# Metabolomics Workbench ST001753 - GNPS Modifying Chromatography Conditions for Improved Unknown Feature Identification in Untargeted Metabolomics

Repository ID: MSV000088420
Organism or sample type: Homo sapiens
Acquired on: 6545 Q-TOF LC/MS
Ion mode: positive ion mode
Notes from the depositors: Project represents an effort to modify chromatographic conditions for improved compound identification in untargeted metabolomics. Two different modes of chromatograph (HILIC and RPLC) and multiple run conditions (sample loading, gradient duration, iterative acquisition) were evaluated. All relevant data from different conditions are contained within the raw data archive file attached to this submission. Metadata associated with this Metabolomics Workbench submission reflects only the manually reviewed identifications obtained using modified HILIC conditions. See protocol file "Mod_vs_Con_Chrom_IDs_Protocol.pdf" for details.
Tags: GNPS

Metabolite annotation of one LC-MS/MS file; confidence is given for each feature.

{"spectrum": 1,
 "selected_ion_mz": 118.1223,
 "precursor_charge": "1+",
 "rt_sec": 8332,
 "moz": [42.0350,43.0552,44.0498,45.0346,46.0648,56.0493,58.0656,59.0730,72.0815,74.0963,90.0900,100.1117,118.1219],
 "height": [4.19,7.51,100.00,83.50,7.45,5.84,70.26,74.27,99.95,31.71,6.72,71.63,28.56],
 "ion": ["","","C2H6N+ (loss of C4H10O)","","C2H8N+ (loss of C4H8O)","C3H6N+ (loss of C3H10O)","C3H8N+ (loss of C3H8O)","","C4H10N+ (loss of C2H6O)","C4H12N+ (loss of C2H4O)","","C6H14N+ (loss of H2O)","precursor"]}
ID: Neutral formula C6H15NO ([M+H]+); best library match N,N-Diethylethanolamine, SMILES CCN(CC)CCO. A positional isomer or stereoisomer could give the same spectrum. Belongs to Organic nitrogen compounds / Organonitrogen compounds.

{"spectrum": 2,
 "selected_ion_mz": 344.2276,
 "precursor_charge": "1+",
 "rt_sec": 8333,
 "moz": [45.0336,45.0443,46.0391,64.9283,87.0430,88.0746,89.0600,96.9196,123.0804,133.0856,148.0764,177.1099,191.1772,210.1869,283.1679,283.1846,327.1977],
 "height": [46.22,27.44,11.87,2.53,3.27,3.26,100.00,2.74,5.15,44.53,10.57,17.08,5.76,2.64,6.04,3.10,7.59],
 "ion": ["C2H5O+","","","","","","C4H9O2+ (piece *CCOCCO)","","C8H11O+","C6H13O3+ (piece *CCOCCOCCO)","","","","","","",""]}
ID: Best structure, with high confidence: heptaethylene glycol, OCCOCCOCCOCCOCCOCCOCCO (C14H30O8, [M+NH4]+). Class: Organooxygen compounds. Confidence 0.95.
Chance of each structure for C14H30O8 [M+NH4]+: heptaethylene glycol, OCCOCCOCCOCCOCCOCCOCCO, p=0.95; none of these, p=0.05

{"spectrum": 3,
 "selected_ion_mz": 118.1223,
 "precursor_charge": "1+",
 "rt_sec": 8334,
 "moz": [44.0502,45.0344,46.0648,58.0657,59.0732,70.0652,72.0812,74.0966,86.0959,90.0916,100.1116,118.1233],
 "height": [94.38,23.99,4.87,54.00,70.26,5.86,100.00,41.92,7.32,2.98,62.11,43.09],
 "ion": ["C2H6N+ (loss of C4H10O)","C2H5O+ (loss of C4H11N)","C2H8N+ (loss of C4H8O)","C3H8N+ (loss of C3H8O)","","C4H8N+ (loss of C2H8O)","C4H10N+ (loss of C2H6O)","C4H12N+ (loss of C2H4O)","","","C6H14N+ (loss of H2O)","precursor"]}
ID: N,N-Diethylethanolamine, C6H15NO, [M+H]+, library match (level 2). SMILES CCN(CC)CCO. Class: Organic nitrogen compounds / Organonitrogen compounds.

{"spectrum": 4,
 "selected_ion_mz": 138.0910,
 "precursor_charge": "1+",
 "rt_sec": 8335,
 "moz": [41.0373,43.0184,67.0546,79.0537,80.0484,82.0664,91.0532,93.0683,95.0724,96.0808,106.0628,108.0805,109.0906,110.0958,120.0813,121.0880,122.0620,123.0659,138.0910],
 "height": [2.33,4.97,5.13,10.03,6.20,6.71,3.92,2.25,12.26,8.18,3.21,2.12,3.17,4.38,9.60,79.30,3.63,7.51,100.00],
 "ion": ["","C2H3O+ (loss of C6H9N)","C5H7+ (loss of C3H5NO)","C6H7+ (loss of C2H5NO)","C5H6N+ (loss of C3H6O)","","C7H7+ (loss of CH5NO)","","","C6H10N+ (loss of C2H2O)","","","","C7H12N+ (loss of CO)","C8H10N+ (loss of H2O)","C8H11N+•","","","precursor"]}
ID: Ion C8H12NO+, likely [M+H]+ of C8H11NO; structure open. Confidence 0.73.
Chance of each structure: 2,4,6-Trimethylpyridine 1-oxide, Cc1cc(C)[n+]([O-])c(C)c1 as [M+H]+, p=0.25; 1-hydroxy-2,4,5-trimethylpyridin-1-ium, Cc1cc(C)[n+](O)cc1C as [M]+, p=0.13; 1-hydroxy-2,3,6-trimethylpyridin-1-ium, Cc1ccc(C)[n+](O)c1C as [M]+, p=0.09; 1-hydroxy-2,3,4-trimethylpyridin-1-ium, Cc1cc[n+](O)c(C)c1C as [M]+, p=0.07; 2,3,5-trimethyl-1-oxidopyridin-1-ium, Cc1cc(C)c(C)[n+]([O-])c1 as [M+H]+, p=0.04; none of these, p=0.42

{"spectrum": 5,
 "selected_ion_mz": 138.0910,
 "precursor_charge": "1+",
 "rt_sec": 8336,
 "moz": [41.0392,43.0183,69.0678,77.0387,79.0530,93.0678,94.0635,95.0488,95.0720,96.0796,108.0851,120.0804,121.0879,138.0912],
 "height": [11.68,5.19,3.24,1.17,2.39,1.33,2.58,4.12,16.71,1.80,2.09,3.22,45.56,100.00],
 "ion": ["C3H5+ (loss of C5H7NO)","C2H3O+ (loss of C6H9N)","","","","","","C6H7O+ (loss of C2H5N)","","","","C8H10N+ (loss of H2O)","C8H11N+•","precursor"]}
ID: Ion C8H12NO+, likely [M+H]+ of C8H11NO; structure open. Confidence 0.74.
Chance of each structure: 2,4,6-Trimethylpyridine 1-oxide, Cc1cc(C)[n+]([O-])c(C)c1 as [M+H]+, p=0.25; 1-hydroxy-2,4,5-trimethylpyridin-1-ium, Cc1cc(C)[n+](O)cc1C as [M]+, p=0.13; 1-hydroxy-2,3,6-trimethylpyridin-1-ium, Cc1ccc(C)[n+](O)c1C as [M]+, p=0.09; 1-hydroxy-2,3,4-trimethylpyridin-1-ium, Cc1cc[n+](O)c(C)c1C as [M]+, p=0.07; 2,3,5-trimethyl-1-oxidopyridin-1-ium, Cc1cc(C)c(C)[n+]([O-])c1 as [M+H]+, p=0.04; none of these, p=0.42

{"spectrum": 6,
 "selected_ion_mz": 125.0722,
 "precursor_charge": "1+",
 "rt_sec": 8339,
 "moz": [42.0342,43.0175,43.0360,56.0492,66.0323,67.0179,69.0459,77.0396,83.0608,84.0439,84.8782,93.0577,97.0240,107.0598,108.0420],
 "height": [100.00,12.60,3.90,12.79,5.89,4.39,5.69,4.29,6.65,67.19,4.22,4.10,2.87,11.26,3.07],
 "ion": ["C2H4N+ (loss of C4H5NO)","C2H3O+ (loss of C4H6N2)","","C3H6N+ (loss of C3H3NO)","","C4H3O+ (loss of C2H6N2)","","","C4H7N2+ (loss of C2H2O)","C4H6NO+ (loss of C2H3N)","","","","C6H7N2+ (loss of H2O)",""]}
ID: Ion formula C6H9N2O+; adduct and structure open. Confidence 0.91.

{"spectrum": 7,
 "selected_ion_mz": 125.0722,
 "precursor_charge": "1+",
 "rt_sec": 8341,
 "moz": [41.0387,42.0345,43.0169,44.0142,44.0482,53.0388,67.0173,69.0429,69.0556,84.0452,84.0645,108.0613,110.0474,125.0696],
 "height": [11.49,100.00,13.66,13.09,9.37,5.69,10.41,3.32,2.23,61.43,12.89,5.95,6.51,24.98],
 "ion": ["C3H5+ (loss of C3H4N2O)","C2H4N+ (loss of C4H5NO)","C2H3O+ (loss of C4H6N2)","","","C4H5+ (loss of C2H4N2O)","C4H3O+ (loss of C2H6N2)","","","C4H6NO+ (loss of C2H3N)","","","","precursor"]}
ID: Ion formula C6H9N2O+; adduct and structure open. Confidence 0.91.

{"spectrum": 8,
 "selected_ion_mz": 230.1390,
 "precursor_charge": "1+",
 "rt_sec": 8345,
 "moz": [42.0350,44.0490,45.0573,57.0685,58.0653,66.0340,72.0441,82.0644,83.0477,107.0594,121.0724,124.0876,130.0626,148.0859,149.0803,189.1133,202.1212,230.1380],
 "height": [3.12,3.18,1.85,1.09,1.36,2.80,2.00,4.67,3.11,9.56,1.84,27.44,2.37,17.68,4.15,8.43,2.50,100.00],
 "ion": ["","C2H6N+ (loss of C10H10N4)","","","C3H8N+ (loss of C9H8N4)","C4H4N+ (loss of C8H12N4)","","C5H8N+ (loss of C7H8N4)","","C6H7N2+ (loss of C6H9N3)","","C6H10N3+ (loss of C6H6N2)","","C8H10N3+ (loss of C4H6N2)","","C10H13N4+ (loss of C2H3N)","","precursor"]}
ID: Ion formula C12H16N5+; adduct and structure open. Class: Diazines. Confidence 0.94.

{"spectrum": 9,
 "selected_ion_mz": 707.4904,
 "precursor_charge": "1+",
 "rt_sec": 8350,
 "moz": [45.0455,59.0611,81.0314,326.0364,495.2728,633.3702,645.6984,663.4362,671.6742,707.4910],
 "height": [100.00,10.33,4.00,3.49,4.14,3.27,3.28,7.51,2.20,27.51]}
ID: No annotation.

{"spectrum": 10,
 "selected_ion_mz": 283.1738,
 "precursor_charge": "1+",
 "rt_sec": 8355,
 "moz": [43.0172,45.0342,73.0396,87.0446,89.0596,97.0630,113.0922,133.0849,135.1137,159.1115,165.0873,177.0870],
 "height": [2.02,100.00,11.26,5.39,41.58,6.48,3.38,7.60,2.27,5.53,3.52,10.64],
 "ion": ["","C2H5O+","","C4H7O2+ (loss of C8H20O5)","C4H9O2+ (piece *CCOCCO)","","","C6H13O3+ (piece *CCOCCOCCO)","","","",""]}
ID: Best structure, with high confidence: Hexaethylene glycol, OCCOCCOCCOCCOCCOCCO (C12H26O7, [M+H]+). Class: Organooxygen compounds. Confidence 0.94.
Chance of each structure for C12H26O7 [M+H]+: Hexaethylene glycol, OCCOCCOCCOCCOCCOCCO, p=0.94; none of these, p=0.06

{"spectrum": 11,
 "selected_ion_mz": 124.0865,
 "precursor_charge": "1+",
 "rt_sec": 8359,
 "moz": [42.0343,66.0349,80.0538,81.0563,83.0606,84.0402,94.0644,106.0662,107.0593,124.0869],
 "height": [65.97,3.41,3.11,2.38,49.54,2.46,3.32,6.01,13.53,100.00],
 "ion": ["C2H4N+ (loss of C4H6N2)","","","","C4H7N2+ (loss of C2H3N)","","","","C6H7N2+ (loss of NH3)","precursor"]}
ID: Ion formula C6H10N3+; adduct and structure open. Confidence 1.00.

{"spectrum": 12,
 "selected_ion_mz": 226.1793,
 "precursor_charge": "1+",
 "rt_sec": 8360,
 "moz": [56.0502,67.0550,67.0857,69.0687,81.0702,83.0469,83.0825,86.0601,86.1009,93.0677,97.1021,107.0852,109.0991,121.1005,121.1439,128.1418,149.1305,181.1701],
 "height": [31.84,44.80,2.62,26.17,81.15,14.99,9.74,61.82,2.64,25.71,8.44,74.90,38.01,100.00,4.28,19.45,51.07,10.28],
 "ion": ["C3H6N+ (loss of C10H18O2)","C5H7+ (loss of C8H17NO2)","","","C6H9+ (loss of C7H15NO2)","","","C4H8NO+ (loss of C9H16O)","","","","C8H11+ (loss of C5H13NO2)","","C9H13+ (loss of C4H11NO2)","","","",""]}
ID: Ion formula C13H24NO2+; adduct and structure open. Confidence 0.95.

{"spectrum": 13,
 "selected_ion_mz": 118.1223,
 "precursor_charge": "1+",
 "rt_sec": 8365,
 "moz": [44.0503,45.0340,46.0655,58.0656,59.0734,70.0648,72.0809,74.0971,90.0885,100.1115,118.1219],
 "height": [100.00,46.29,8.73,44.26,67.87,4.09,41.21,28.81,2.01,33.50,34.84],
 "ion": ["C2H6N+ (loss of C4H10O)","C2H5O+ (loss of C4H11N)","C2H8N+ (loss of C4H8O)","C3H8N+ (loss of C3H8O)","","C4H8N+ (loss of C2H8O)","C4H10N+ (loss of C2H6O)","C4H12N+ (loss of C2H4O)","","C6H14N+ (loss of H2O)","precursor"]}
ID: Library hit: N,N-Diethylethanolamine; C6H15NO; [M+H]+; CCN(CC)CCO. Belongs to Organic nitrogen compounds > Organonitrogen compounds.

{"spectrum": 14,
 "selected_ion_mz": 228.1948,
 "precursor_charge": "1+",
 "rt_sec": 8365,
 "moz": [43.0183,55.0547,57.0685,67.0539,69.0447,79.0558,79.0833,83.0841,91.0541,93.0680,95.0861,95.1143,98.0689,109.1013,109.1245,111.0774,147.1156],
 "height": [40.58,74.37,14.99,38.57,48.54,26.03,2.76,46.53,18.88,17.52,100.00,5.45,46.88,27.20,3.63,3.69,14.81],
 "ion": ["C2H3O+ (loss of C11H23NO)","C4H7+ (loss of C9H19NO2)","","C5H7+ (loss of C8H19NO2)","","","","","C7H7+ (loss of C6H19NO2)","","C7H11+ (loss of C6H15NO2)","","","C8H13+ (loss of C5H13NO2)","","","C11H15+ (loss of C2H11NO2)"]}
ID: Ion formula C13H26NO2+; adduct and structure open. Confidence 0.96.

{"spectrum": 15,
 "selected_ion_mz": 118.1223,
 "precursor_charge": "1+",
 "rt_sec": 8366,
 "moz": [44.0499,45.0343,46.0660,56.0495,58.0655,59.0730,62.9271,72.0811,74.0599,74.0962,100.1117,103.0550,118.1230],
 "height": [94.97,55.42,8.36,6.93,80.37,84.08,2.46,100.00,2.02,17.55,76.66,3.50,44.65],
 "ion": ["C2H6N+ (loss of C4H10O)","C2H5O+ (loss of C4H11N)","C2H8N+ (loss of C4H8O)","C3H6N+ (loss of C3H10O)","C3H8N+ (loss of C3H8O)","","","C4H10N+ (loss of C2H6O)","","C4H12N+ (loss of C2H4O)","C6H14N+ (loss of H2O)","","precursor"]}
ID: N,N-Diethylethanolamine, C6H15NO, [M+H]+, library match (level 2). SMILES CCN(CC)CCO. Compound class: Organic nitrogen compounds / Organonitrogen compounds.

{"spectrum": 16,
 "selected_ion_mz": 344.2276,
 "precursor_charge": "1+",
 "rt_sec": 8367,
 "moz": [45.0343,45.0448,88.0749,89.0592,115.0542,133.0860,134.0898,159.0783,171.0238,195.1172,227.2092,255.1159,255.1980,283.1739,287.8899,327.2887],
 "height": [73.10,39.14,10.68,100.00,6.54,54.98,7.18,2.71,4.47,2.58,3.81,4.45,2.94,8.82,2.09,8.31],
 "ion": ["C2H5O+","","","C4H9O2+ (piece *CCOCCO)","C9H7+","C6H13O3+ (piece *CCOCCOCCO)","","","","","","","","C12H27O7+ (piece *OCCOCCOCCOCCOCCOCCO)","",""]}
ID: Best structure, with high confidence: heptaethylene glycol, OCCOCCOCCOCCOCCOCCOCCO (C14H30O8, [M+NH4]+). Class: Organooxygen compounds. Confidence 0.95.
Chance of each structure for C14H30O8 [M+NH4]+: heptaethylene glycol, OCCOCCOCCOCCOCCOCCOCCO, p=0.95; none of these, p=0.05

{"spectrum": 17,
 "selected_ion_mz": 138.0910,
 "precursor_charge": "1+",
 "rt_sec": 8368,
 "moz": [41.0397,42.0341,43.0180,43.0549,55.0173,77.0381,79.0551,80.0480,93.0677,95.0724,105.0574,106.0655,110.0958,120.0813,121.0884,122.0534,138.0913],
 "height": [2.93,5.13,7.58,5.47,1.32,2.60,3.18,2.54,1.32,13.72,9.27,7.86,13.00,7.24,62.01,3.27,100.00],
 "ion": ["","C2H4N+ (loss of C6H8O)","C2H3O+ (loss of C6H9N)","C3H7+ (loss of C5H5NO)","","C6H5+ (loss of C2H7NO)","C6H7+ (loss of C2H5NO)","","","","C7H7N+•","C7H8N+ (loss of CH4O)","C7H12N+ (loss of CO)","C8H10N+ (loss of H2O)","C8H11N+•","","precursor"]}
ID: Ion C8H12NO+, likely [M+H]+ of C8H11NO; structure open. Confidence 0.72.
Chance of each structure: 2,4,6-Trimethylpyridine 1-oxide, Cc1cc(C)[n+]([O-])c(C)c1 as [M+H]+, p=0.25; 1-hydroxy-2,4,5-trimethylpyridin-1-ium, Cc1cc(C)[n+](O)cc1C as [M]+, p=0.13; 1-hydroxy-2,3,6-trimethylpyridin-1-ium, Cc1ccc(C)[n+](O)c1C as [M]+, p=0.09; 1-hydroxy-2,3,4-trimethylpyridin-1-ium, Cc1cc[n+](O)c(C)c1C as [M]+, p=0.07; 2,3,5-trimethyl-1-oxidopyridin-1-ium, Cc1cc(C)c(C)[n+]([O-])c1 as [M+H]+, p=0.04; none of these, p=0.42

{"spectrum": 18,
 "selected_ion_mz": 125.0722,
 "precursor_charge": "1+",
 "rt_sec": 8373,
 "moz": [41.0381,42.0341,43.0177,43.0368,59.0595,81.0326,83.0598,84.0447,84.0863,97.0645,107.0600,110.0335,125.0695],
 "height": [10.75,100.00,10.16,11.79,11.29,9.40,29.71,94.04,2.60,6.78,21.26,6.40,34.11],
 "ion": ["C3H5+ (loss of C3H4N2O)","C2H4N+ (loss of C4H5NO)","C2H3O+ (loss of C4H6N2)","","C2H7N2+ (loss of C4H2O)","C5H5O+ (loss of CH4N2)","C4H7N2+ (loss of C2H2O)","C4H6NO+ (loss of C2H3N)","","","C6H7N2+ (loss of H2O)","","precursor"]}
ID: Ion formula C6H9N2O+; adduct and structure open. Confidence 0.91.

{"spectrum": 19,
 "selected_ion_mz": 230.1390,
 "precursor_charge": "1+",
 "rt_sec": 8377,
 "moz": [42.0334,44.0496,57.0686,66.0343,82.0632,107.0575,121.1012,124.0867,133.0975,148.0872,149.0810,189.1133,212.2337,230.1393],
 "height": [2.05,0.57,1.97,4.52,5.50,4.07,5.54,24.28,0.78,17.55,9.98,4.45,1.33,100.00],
 "ion": ["C2H4N+ (loss of C10H12N4)","","","C4H4N+ (loss of C8H12N4)","","","C9H13+ (loss of C3H3N5)","C6H10N3+ (loss of C6H6N2)","","C8H10N3+ (loss of C4H6N2)","C7H9N4+ (loss of C5H7N)","C10H13N4+ (loss of C2H3N)","","precursor"]}
ID: Ion formula C12H16N5+; adduct and structure open. Class: Diazines. Confidence 0.94.

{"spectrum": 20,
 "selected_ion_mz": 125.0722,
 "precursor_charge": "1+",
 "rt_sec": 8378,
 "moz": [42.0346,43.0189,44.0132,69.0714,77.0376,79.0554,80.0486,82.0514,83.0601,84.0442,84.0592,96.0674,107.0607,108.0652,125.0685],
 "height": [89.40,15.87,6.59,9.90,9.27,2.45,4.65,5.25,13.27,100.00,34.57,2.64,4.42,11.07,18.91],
 "ion": ["C2H4N+ (loss of C4H5NO)","","CH2NO+ (loss of C5H7N)","","","","C5H6N+ (loss of CH3NO)","","C4H7N2+ (loss of C2H2O)","C4H6NO+ (loss of C2H3N)","","","C6H7N2+ (loss of H2O)","",""]}
ID: Ion formula C6H9N2O+; adduct and structure open. Confidence 0.91.

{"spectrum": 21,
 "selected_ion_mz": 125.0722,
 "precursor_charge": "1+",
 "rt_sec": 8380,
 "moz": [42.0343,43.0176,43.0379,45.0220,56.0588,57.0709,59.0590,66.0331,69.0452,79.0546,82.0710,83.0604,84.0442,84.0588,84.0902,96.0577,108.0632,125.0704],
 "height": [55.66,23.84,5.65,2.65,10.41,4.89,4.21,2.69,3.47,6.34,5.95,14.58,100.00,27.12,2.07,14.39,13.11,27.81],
 "ion": ["C2H4N+ (loss of C4H5NO)","C2H3O+ (loss of C4H6N2)","","","","","","","","","","C4H7N2+ (loss of C2H2O)","C4H6NO+ (loss of C2H3N)","","","","","precursor"]}
ID: Ion formula C6H9N2O+; adduct and structure open. Confidence 0.91.

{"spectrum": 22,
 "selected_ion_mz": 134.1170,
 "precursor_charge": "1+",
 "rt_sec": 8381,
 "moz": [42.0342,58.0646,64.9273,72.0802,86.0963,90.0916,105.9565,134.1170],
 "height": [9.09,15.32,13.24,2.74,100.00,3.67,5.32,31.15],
 "ion": ["C2H4N+ (loss of C4H12O2)","C3H8N+ (loss of C3H8O2)","","","C5H12N+ (loss of CH4O2)","","","precursor"]}
ID: Ion C6H16NO2+, likely [M+H]+ of C6H15NO2; structure open. Confidence 0.91.
